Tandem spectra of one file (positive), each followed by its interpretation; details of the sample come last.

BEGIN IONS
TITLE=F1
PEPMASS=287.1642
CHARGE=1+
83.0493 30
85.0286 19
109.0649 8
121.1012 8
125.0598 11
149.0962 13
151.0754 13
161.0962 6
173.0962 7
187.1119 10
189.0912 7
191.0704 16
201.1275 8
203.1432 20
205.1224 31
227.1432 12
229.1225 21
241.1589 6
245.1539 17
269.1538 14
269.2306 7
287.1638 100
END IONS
Ion formula C18H23O3+; adduct and structure open. (p = 0.99). Observed at 9.2 min.

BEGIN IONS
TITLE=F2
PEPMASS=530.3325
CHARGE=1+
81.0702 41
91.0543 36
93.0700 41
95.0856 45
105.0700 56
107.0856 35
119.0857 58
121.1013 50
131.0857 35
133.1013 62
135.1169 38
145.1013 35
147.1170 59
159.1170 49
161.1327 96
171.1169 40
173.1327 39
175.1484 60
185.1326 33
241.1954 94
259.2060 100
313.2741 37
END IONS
Ion formula C27H48NO9+; adduct and structure open. (p = 0.97). Observed at 9.7 min.

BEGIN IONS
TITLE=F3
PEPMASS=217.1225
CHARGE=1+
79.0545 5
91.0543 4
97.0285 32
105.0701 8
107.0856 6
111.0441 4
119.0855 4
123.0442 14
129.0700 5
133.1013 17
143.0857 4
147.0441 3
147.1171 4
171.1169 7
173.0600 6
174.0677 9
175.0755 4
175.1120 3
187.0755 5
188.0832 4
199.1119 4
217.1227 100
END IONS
Ion formula C14H17O2+; adduct and structure open. (p = 1.00). Observed at 9.5 min.

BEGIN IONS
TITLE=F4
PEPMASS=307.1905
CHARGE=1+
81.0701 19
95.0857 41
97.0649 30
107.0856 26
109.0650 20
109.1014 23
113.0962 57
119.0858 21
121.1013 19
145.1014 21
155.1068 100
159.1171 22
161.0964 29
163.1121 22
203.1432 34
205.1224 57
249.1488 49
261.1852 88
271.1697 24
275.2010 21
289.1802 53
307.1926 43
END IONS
Ion formula C18H27O4+; adduct and structure open. (p = 1.00). Observed at 9.7 min.

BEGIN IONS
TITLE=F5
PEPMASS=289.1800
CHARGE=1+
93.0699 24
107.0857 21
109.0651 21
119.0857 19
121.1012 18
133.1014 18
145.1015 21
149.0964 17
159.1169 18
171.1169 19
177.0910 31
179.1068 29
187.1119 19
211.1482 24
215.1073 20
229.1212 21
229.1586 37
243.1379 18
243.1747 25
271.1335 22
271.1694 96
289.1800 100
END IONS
Ion formula C18H25O3+; adduct and structure open. (p = 0.98). Observed at 9.0 min.

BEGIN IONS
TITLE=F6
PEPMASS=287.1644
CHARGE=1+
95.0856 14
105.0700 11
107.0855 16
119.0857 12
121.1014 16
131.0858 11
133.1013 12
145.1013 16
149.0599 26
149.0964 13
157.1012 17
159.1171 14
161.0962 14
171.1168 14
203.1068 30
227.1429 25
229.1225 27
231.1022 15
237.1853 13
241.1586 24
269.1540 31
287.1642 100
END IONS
Ion formula C18H23O3+; adduct and structure open. (p = 1.00). Observed at 9.0 min.

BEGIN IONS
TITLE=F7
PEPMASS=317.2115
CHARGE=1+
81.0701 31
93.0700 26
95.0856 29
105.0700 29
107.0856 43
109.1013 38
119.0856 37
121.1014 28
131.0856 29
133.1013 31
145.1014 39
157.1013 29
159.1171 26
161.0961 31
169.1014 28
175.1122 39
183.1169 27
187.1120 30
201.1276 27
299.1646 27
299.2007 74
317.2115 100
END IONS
Ion formula C20H29O3+; adduct and structure open. (p = 1.00). Observed at 9.7 min.

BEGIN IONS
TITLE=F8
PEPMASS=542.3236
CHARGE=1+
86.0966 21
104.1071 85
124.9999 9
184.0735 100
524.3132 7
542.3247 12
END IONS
Fragments are those of a lysophosphatidylcholine. Mass fits LPC 20:5, C28H48NO7P, as [M+H]+. Observed at 9.6 min.

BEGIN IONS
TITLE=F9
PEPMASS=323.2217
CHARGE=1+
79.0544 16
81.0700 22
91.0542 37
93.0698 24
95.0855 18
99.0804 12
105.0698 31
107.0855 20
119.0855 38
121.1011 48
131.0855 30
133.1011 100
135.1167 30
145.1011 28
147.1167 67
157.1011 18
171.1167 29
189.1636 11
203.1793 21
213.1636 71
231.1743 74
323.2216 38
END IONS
Ion formula C19H31O4+; adduct and structure open. (p = 1.00). Observed at 9.1 min.

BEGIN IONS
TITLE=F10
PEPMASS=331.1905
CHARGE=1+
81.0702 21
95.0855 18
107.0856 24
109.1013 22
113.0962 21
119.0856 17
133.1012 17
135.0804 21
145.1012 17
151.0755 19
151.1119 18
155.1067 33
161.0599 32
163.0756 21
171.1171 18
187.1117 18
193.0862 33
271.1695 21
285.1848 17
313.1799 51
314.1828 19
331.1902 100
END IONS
Ion formula C20H27O4+; adduct and structure open. (p = 1.00). Observed at 9.4 min.

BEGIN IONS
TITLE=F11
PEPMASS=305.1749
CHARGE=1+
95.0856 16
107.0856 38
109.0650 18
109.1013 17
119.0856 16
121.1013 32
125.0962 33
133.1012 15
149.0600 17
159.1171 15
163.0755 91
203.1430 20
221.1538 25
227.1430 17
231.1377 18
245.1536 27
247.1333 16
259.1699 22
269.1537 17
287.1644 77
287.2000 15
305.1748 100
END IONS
Ion formula C18H25O4+; adduct and structure open. (p = 1.00). Observed at 9.1 min.

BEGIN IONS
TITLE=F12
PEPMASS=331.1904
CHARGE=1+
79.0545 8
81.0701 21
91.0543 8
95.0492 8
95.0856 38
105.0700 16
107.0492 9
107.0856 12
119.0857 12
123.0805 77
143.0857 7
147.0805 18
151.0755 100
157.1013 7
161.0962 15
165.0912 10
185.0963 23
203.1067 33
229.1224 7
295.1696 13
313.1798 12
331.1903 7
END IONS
Ion formula C20H27O4+; adduct and structure open. (p = 1.00). Observed at 9.1 min.

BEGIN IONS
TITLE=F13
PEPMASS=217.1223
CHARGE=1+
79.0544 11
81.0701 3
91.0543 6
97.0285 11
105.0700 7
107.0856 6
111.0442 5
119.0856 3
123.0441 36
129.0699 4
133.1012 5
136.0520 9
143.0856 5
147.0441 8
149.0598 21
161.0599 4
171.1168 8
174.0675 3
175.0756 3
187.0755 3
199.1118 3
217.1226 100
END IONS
Ion formula C14H17O2+; adduct and structure open. (p = 1.00). Observed at 9.4 min.

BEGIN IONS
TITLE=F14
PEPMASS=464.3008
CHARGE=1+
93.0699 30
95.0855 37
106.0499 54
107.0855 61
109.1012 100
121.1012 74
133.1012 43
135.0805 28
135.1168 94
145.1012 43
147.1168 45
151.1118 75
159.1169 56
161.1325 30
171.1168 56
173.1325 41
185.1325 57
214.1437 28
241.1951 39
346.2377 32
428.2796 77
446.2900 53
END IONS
Ion formula C26H42NO6+; adduct and structure open. (p = 1.00). Observed at 9.4 min.

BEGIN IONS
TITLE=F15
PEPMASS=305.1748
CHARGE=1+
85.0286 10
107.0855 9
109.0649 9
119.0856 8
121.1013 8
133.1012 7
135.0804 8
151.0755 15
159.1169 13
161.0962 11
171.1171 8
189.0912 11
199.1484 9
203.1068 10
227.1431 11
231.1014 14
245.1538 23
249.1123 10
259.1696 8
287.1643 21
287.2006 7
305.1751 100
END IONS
Ion formula C18H25O4+; adduct and structure open. (p = 1.00). Observed at 9.3 min.

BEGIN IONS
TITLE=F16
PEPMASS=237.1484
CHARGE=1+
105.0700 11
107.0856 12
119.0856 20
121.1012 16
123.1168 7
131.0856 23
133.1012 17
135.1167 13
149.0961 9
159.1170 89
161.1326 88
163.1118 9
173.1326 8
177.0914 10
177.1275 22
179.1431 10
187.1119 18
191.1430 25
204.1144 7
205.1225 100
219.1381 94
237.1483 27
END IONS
Likely formula C14H20O3 ([M+H]+, ion C14H21O3+). (p = 0.90). Observed at 9.4 min.

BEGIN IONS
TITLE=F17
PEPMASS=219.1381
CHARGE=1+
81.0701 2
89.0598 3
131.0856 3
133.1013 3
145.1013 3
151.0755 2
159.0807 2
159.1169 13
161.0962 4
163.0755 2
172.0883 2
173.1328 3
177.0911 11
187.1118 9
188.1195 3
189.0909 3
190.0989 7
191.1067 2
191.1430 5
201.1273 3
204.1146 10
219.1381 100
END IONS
Ion formula C14H19O2+; adduct and structure open. (p = 1.00). Observed at 9.4 min.

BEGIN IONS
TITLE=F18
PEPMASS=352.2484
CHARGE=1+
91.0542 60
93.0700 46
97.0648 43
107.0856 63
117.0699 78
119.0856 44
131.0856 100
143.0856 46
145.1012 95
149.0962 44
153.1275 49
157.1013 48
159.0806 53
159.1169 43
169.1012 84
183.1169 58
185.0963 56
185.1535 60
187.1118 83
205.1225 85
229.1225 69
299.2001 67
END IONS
Likely formula C20H30O4 ([M+NH4]+, ion C20H34NO4+). (p = 0.97). Observed at 9.3 min.

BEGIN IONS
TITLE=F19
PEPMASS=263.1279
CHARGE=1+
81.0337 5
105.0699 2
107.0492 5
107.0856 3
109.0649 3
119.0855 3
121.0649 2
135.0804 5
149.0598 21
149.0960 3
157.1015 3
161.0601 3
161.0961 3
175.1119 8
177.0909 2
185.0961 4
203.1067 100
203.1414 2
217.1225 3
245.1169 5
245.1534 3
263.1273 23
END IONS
Ion formula C15H19O4+; adduct and structure open. (p = 1.00). Observed at 9.5 min.

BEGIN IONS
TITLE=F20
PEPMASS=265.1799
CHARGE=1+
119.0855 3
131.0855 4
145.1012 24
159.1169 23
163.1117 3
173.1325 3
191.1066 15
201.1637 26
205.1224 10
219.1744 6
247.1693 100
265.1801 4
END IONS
Ion formula C16H25O3+; adduct and structure open. (p = 1.00). Observed at 9.4 min.

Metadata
Source given for the study: Ocean Environmental Samples
Mass spectrometer: Q Exactive
Method: Q Exactive
Title: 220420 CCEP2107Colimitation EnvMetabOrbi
Tags: Ocean
